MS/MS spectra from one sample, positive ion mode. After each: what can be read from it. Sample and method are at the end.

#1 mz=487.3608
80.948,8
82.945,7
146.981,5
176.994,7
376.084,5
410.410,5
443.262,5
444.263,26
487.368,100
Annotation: Not annotated. It comes off at 16.1 min. Collision energy 32.

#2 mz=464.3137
55.055,2
58.065,2
67.054,4
69.070,4
70.066,4 (C4H8N+)
81.070,5 (C6H9+)
83.086,4 (C6H11+)
84.081,8 (C5H10N+)
95.085,6 (C7H11+)
97.102,2 (C7H13+)
98.984,2 (H4O4P+)
109.102,4 (C8H13+)
155.012,4
166.985,2
173.019,2
193.979,2
194.979,7
292.300,100 (C20H38N+)
302.794,2
310.310,56 (C20H40NO+)
313.273,7
387.206,5
390.278,8 (C20H41NO4P+ loss of C3H6O2)
408.214,3
416.222,5
433.209,2
446.302,30 (C23H45NO5P+ loss of H2O)
464.314,58 (C23H47NO6P+ (precursor))
Annotation: [M+H]+ of C23H46NO6P. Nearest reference: LPE O-18:2; the fit is partial. Double-bond position and branching are not determined. Class: ether lysophosphatidylethanolamine. It comes off at 16.2 min. Collision energy 32.

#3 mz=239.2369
55.055,18 (C4H7+)
57.070,98 (C4H9+)
57.076,19
67.054,34 (C5H7+)
69.070,27 (C5H9+)
71.086,91 (C5H11+)
81.070,50 (C6H9+)
83.085,46 (C6H11+)
85.101,52 (C6H13+)
89.060,12
95.085,100 (C7H11+)
97.102,26 (C7H13+)
109.101,51 (C8H13+)
123.117,24 (C9H15+)
179.135,13
180.962,18
193.022,13
225.047,25
227.024,15
Annotation: Ion formula C16H31O+; adduct and structure open. Class: Fatty Acyls. Confidence 1.00. It comes off at 16.2 min. Collision energy 32.

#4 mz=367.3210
55.055,63 (C4H7+)
57.034,35 (C3H5O+)
57.070,53 (C4H9+)
67.054,48 (C5H7+)
69.070,100 (C5H9+)
71.086,37 (C5H11+)
79.056,19
81.070,85 (C6H9+)
83.076,16
83.085,96 (C6H11+)
85.101,25 (C6H13+)
93.070,26 (C7H9+)
95.086,99 (C7H11+)
97.101,69 (C7H13+)
107.086,37 (C8H11+)
109.102,53 (C8H13+)
111.117,28 (C8H15+)
121.102,40 (C9H13+)
123.118,30 (C9H15+)
135.118,36 (C10H15+)
139.112,25 (C9H15O+)
149.134,22
220.875,24
293.290,21
338.932,53
Annotation: Ion formula C23H43O3+; adduct and structure open. Class: Glycerolipids. Confidence 1.00. It comes off at 16.3 min. Collision energy 32.

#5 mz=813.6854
60.081,1
86.096,9 (C5H12N+)
104.107,1
125.000,7 (C2H6O4P+)
184.074,100 (C5H15NO4P+)
Annotation: Fragments are those of a sphingomyelin. Mass fits SM 42:2;O2, C47H93N2O6P, as [M+H]+. It comes off at 16.3 min. Collision energy 32.

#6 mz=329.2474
67.054,5 (C5H7+)
81.070,8 (C6H9+)
91.054,6 (C7H7+)
93.070,9 (C7H9+)
95.086,8 (C7H11+)
105.070,6 (C8H9+)
107.086,8 (C8H11+)
109.101,7 (C8H13+)
117.070,6 (C9H9+)
119.086,9 (C9H11+)
121.101,10 (C9H13+)
131.086,9 (C10H11+)
133.101,11 (C10H13+)
135.117,8 (C10H15+)
145.101,9 (C11H13+)
147.117,9 (C11H15+)
149.133,5 (C11H17+)
159.117,7 (C12H15+)
161.132,10 (C12H17+)
163.148,6 (C12H19+)
173.132,7 (C13H17+)
175.148,9 (C13H19+)
187.148,6 (C14H19+)
201.164,6 (C15H21+)
215.181,6
293.226,4 (C22H29+ loss of 2 H2O)
311.237,7 (C22H31O+ loss of H2O)
329.248,100 (C22H33O2+ (precursor))
Annotation: Ion formula C22H33O2+; adduct and structure open. Class: Fatty Acyls. Confidence 1.00. It comes off at 16.3 min. Collision energy 32.

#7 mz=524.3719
57.070,1
60.081,4 (C3H10N+)
71.073,1
71.086,1
80.948,2
86.097,16 (C5H12N+)
104.107,70 (C5H14NO+)
125.000,8 (C2H6O4P+)
184.074,100 (C5H15NO4P+)
258.114,1
339.291,1
341.309,2
506.360,6 (C26H53NO6P+ loss of H2O)
524.372,27 (C26H55NO7P+ (precursor))
Annotation: Fragments are those of a lysophosphatidylcholine. Mass fits LPC 18:0, C26H54NO7P, as [M+H]+. It comes off at 16.3 min. Collision energy 32.

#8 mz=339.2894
55.055,10 (C4H7+)
57.034,7 (C3H5O+)
57.070,7 (C4H9+)
67.055,7 (C5H7+)
69.070,20 (C5H9+)
71.086,5 (C5H11+)
81.070,14 (C6H9+)
83.086,18 (C6H11+)
93.070,6 (C7H9+)
95.086,20 (C7H11+)
97.101,15 (C7H13+)
107.086,6 (C8H11+)
109.101,11 (C8H13+)
111.118,6 (C8H15+)
121.102,12 (C9H13+)
135.117,11 (C10H15+)
149.133,6 (C11H17+)
191.002,8
202.874,10
218.867,7
220.885,12
247.243,6 (C18H31+ loss of C3H8O3)
265.251,11
304.941,8
310.932,11
322.951,9
328.939,5
339.291,100 (C21H39O3+ (precursor))
Annotation: Ion formula C21H39O3+; adduct and structure open. Class: Glycerolipids. Confidence 1.00. It comes off at 16.4 min. Collision energy 32.

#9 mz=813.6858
60.081,2
86.097,9 (C5H12N+)
104.107,1
125.000,6 (C2H6O4P+)
184.074,100 (C5H15NO4P+)
Annotation: SM 42:2;O2, C47H93N2O6P, [M+H]+; sphingomyelin by its class-specific fragments. It comes off at 16.4 min. Collision energy 32.

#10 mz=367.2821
55.055,44 (C4H7+)
57.034,29 (C3H5O+)
57.070,26 (C4H9+)
67.055,36 (C5H7+)
69.070,94 (C5H9+)
71.085,23 (C5H11+)
80.948,49
81.070,90 (C6H9+)
83.086,83 (C6H11+)
93.070,28 (C7H9+)
95.086,100 (C7H11+)
97.102,55 (C7H13+)
107.086,32 (C8H11+)
109.101,49 (C8H13+)
135.116,32 (C10H15+)
149.132,19 (C11H17+)
175.147,20 (C13H19+)
215.895,24
320.917,23
335.172,71
338.930,53
Annotation: Ion formula C20H40NaO4+; adduct and structure open. This ion alone may not settle the call. Confidence 0.91. It comes off at 16.4 min. Collision energy 32.

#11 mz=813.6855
60.081,2
86.097,9 (C5H12N+)
104.107,1
125.000,6 (C2H6O4P+)
184.074,100 (C5H15NO4P+)
207.998,1
Annotation: SM 42:2;O2, C47H93N2O6P, [M+H]+; sphingomyelin by its class-specific fragments. It comes off at 16.4 min. Collision energy 32.

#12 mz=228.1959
55.054,18 (C4H7+)
67.054,27 (C5H7+)
69.070,15 (C5H9+)
80.947,13
81.070,31 (C6H9+)
83.085,42 (C6H11+)
85.064,10 (C5H9O+)
93.070,13 (C7H9+)
95.086,100 (C7H11+)
97.101,29 (C7H13+)
107.086,12 (C8H11+)
109.101,70 (C8H13+)
111.081,15 (C7H11O+)
119.087,11 (C9H11+)
121.100,10 (C9H13+)
133.102,14 (C10H13+ loss of C3H13NO2)
135.114,10
137.096,13
147.116,14
151.150,12
168.925,17
175.148,81 (C13H19+ loss of 2 H2O + NH3)
181.964,13
185.927,16
186.936,14
193.159,47 (C13H21O+ loss of H2O + NH3)
203.939,23
228.194,13 (C13H26NO2+ (precursor))
Annotation: Ion formula C13H26NO2+; adduct and structure open. Confidence 1.00. It comes off at 16.5 min. Collision energy 32.

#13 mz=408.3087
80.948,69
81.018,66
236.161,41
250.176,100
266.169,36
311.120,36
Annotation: Unassigned. It comes off at 16.5 min. Collision energy 32.

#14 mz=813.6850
60.081,1
86.096,9 (C5H12N+)
104.107,1
125.000,7 (C2H6O4P+)
184.074,100 (C5H15NO4P+)
207.997,2
Annotation: SM 42:2;O2, C47H93N2O6P, [M+H]+; sphingomyelin by its class-specific fragments. It comes off at 16.5 min. Collision energy 32.

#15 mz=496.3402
57.070,7 (C4H9+)
62.061,14 (C2H8NO+)
71.086,4 (C5H11+)
80.948,8
81.069,4
85.101,5 (C6H13+)
95.086,7 (C7H11+)
104.107,13 (C5H14NO+)
155.012,8
184.073,24 (C5H15NO4P+)
198.054,4 (C5H13NO5P+)
200.054,3
201.866,4
297.796,6
315.813,4
321.825,4
324.328,10
355.320,100 (C22H43O3+)
435.284,4
435.887,5
453.897,25
454.901,6
467.907,5
496.338,23 (C24H51NO7P+ (precursor))
Annotation: Ion formula C24H51NO7P+; adduct and structure open. Class: Glycerophospholipids. Confidence 1.00. It comes off at 16.5 min. Collision energy 32.

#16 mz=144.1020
56.050,15 (C3H6N+ loss of C4H8O2)
69.070,20 (C5H9+ loss of C2H5NO2)
84.045,38 (C4H6NO+ loss of C3H8O)
84.081,17 (C5H10N+ loss of C2H4O2)
84.959,30
88.039,46 (C3H6NO2+ loss of C4H8)
88.076,14 (C4H10NO+ loss of C3H4O)
98.060,27 (C5H8NO+ loss of C2H6O)
98.096,100 (C6H12N+ loss of CH2O2)
116.107,48 (C6H14NO+ loss of CO)
116.972,19
128.899,13
131.000,22
144.102,82 (C7H14NO2+ (precursor))
Annotation: Ion formula C7H14NO2+; adduct and structure open. Confidence 0.98. It comes off at 16.5 min. Collision energy 32.

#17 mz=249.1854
65.994,1
67.055,1 (C5H7+)
68.087,1
69.070,2 (C5H9+)
81.070,6 (C6H9+)
95.085,9 (C7H11+)
98.960,1
99.079,2
109.101,6 (C8H13+)
123.117,3 (C9H15+)
153.817,1
161.096,14 (C11H13O+ loss of C5H12O)
163.039,2
188.967,2
189.014,1
233.154,7 (C15H21O2+ loss of CH4)
249.185,100 (C16H25O2+ (precursor))
Annotation: Ion formula C16H25O2+; adduct and structure open. Confidence 0.97. It comes off at 16.6 min. Collision energy 32.

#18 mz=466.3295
55.054,3
58.065,2
69.070,2
80.948,5
84.080,8 (C5H10N+)
90.034,2
92.014,2
115.119,2
155.011,4
170.978,2
198.973,5
199.977,2
294.316,100 (C20H40N+)
312.326,48 (C20H42NO+)
392.292,5 (C20H43NO4P+ loss of C3H6O2)
422.266,2
434.246,4
448.321,19 (C23H47NO5P+ loss of H2O)
466.330,49 (C23H49NO6P+ (precursor))
Annotation: C23H49NO6P+; most likely C23H48NO6P as [M+H]+. No structure assigned. Class: Glycerophospholipids. Confidence 0.96. It comes off at 16.6 min. Collision energy 32.

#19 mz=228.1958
55.055,15 (C4H7+)
67.054,25 (C5H7+)
69.070,18 (C5H9+)
81.070,37 (C6H9+)
83.085,42 (C6H11+)
93.070,9 (C7H9+)
95.086,100 (C7H11+)
97.065,9 (C6H9O+)
97.101,30 (C7H13+)
105.070,6 (C8H9+)
107.085,8 (C8H11+)
109.101,71 (C8H13+)
111.081,12 (C7H11O+)
119.086,17 (C9H11+)
121.101,7 (C9H13+)
123.117,8 (C9H15+)
129.091,6 (C7H13O2+ loss of C6H13N)
133.102,24 (C10H13+ loss of C3H13NO2)
135.117,8 (C10H15+ loss of C3H11NO2)
137.097,11
147.116,14 (C11H15+ loss of C2H11NO2)
149.132,7 (C11H17+ loss of C2H9NO2)
151.148,14 (C11H19+ loss of C2H7NO2)
175.148,92 (C13H19+ loss of 2 H2O + NH3)
193.159,50 (C13H21O+ loss of H2O + NH3)
210.185,6 (C13H24NO+ loss of H2O)
211.170,17 (C13H23O2+ loss of NH3)
228.193,16
Annotation: Ion formula C13H26NO2+; adduct and structure open. Class: Fatty Acyls. Confidence 1.00. It comes off at 16.6 min. Collision energy 32.

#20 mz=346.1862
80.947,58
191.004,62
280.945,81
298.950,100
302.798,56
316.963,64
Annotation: Not annotated. It comes off at 16.6 min. Collision energy 32.

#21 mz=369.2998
57.070,38 (C4H9+)
67.054,14 (C5H7+)
69.070,14 (C5H9+)
71.086,40 (C5H11+)
81.070,31 (C6H9+)
83.085,21 (C6H11+)
85.101,25 (C6H13+)
95.085,52 (C7H11+)
97.102,20 (C7H13+)
105.070,10 (C8H9+)
107.086,14 (C8H11+)
109.101,46 (C8H13+)
111.117,10 (C8H15+)
119.086,10 (C9H11+)
121.102,15 (C9H13+)
123.117,23 (C9H15+)
133.102,13 (C10H13+)
135.117,36 (C10H15+)
147.117,54 (C11H15+)
149.134,18
161.133,49 (C12H17+)
163.149,11 (C12H19+)
175.147,23 (C13H19+)
189.166,17
215.179,14
337.181,35
355.201,12
369.300,100 (C22H41O4+ (precursor))
Annotation: Ion formula C22H41O4+; adduct and structure open. Confidence 0.95. It comes off at 16.6 min. Collision energy 32.

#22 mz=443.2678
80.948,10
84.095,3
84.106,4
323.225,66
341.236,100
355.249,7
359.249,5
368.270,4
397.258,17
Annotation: Unknown. It comes off at 16.6 min. Collision energy 32.

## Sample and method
Organism: Homo sapiens
Acquired on: Thermo Q Exactive HF-X Orbitrap
Preparation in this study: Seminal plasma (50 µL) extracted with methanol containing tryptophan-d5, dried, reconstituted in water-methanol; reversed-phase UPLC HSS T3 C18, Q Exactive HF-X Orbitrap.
Clinical group: normal semen quality
Material: seminal plasma
Birth outcome: Not-live birth
Sample: chromatography: Reversed phase; Acquity UPLC HSS T3 C18 (100 x 2.1mm, 1.8um)
Title: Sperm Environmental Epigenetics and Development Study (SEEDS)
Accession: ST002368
